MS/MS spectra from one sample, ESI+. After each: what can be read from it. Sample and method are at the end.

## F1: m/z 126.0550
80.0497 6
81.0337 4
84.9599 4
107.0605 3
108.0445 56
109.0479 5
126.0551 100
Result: Likely formula C6H7NO2 ([M+H]+, ion C6H8NO2+). Class: Phenols. Confidence 0.95. Elutes at 382 s.
Peak assignments: 80.0497: C5H6N+ (loss of CH2O2) | 81.0337: C5H5O+ (loss of CH3NO) | 108.0445: C6H6NO+ (loss of H2O) | 126.0551: precursor
Chance of each structure for C6H7NO2 [M+H]+: 4-aminobenzene-1,3-diol, Nc1ccc(O)cc1O (0.11) | 4-Aminocatechol, Nc1ccc(O)c(O)c1 (0.11) | 3-aminobenzene-1,2-diol, Nc1cccc(O)c1O (0.07) | 2-aminobenzene-1,3-diol, Nc1c(O)cccc1O (0.05) | aminohydroquinone, Nc1cc(O)ccc1O (0.04) | other (0.62)

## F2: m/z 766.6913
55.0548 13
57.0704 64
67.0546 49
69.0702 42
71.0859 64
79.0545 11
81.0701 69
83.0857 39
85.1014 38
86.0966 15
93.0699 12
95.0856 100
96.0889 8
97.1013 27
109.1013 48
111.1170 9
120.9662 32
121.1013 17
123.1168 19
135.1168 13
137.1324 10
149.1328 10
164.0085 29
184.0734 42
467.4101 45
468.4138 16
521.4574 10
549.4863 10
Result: Formula only (level 4): ion C47H92NO6+; adduct uncertain. Elutes at 390 s.
Peak assignments: 55.0548: C4H7+ | 57.0704: C4H9+ | 67.0546: C5H7+ | 69.0702: C5H9+ | 71.0859: C5H11+ | 79.0545: C6H7+ | 81.0701: C6H9+ | 83.0857: C6H11+ | 85.1014: C6H13+ | 86.0966: C5H12N+ | 93.0699: C7H9+ | 95.0856: C7H11+ | 97.1013: C7H13+ | 109.1013: C8H13+ | 111.1170: C8H15+ | 121.1013: C9H13+ | 123.1168: C9H15+ | 135.1168: C10H15+ | 137.1324: C10H17+ | 149.1328: C11H17+ | 184.0734: C9H12O4+• | 467.4101: C29H55O4+ | 521.4574: C33H61O4+

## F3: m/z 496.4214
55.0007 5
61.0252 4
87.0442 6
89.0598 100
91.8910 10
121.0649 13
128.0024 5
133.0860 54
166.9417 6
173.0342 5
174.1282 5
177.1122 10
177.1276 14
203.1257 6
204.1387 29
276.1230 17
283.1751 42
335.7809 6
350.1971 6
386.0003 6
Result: Ion formula C26H58NO7+; adduct and structure open. Confidence 0.97. Elutes at 392 s.
Peak assignments: 87.0442: C4H7O2+ | 121.0649: C8H9O+ | 174.1282: C12H16N+ | 177.1276: C12H17O+ | 204.1387: C13H18NO+ | 283.1751: C12H27O7+

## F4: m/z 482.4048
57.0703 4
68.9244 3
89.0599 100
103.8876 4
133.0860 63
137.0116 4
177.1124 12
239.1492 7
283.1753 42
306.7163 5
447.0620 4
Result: Likely formula C25H52O7 ([M+NH4]+, ion C25H56NO7+). Confidence 0.92. Elutes at 392 s.
Peak assignments: 239.1492: C10H23O6+ | 283.1753: C12H27O7+
Chance of each structure for C25H52O7 [M+NH4]+: CCCCCCCCCCCCCOCCOCCOCCOCCOCCOCCO (0.28) | CCCCCCCCCCCC(C)OCCOCCOCCOCCOCCOCCO (in silico) (0.06) | other (0.66)

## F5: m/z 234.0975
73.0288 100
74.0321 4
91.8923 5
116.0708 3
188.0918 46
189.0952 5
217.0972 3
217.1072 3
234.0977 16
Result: Ion formula C9H16NO6+; adduct and structure open. Class: Carboxylic acids and derivatives. Confidence 0.99. Elutes at 393 s.
Peak assignments: 73.0288: C3H5O2+ | 188.0918: C8H14NO4+ (loss of CH2O2) | 234.0977: precursor
Chance of each structure for C9H15NO6 [M+H]+: 2-[bis(2-formyloxyethyl)amino]ethyl formate, O=COCCN(CCOC=O)CCOC=O (0.42) | 3-[bis(2-formyloxyethyl)amino]propanoic acid, O=COCCN(CCOC=O)CCC(=O)O (0.05) | 3-[bis(2-carboxyethyl)amino]propanoic acid, O=C(O)CCN(CCC(=O)O)CCC(=O)O (0.04) | other (0.49)

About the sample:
Sample origin: Homo sapiens
Instrument: Q Exactive
Study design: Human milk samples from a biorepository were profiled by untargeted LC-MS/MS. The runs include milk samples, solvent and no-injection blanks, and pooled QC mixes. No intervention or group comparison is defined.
Material: human milk
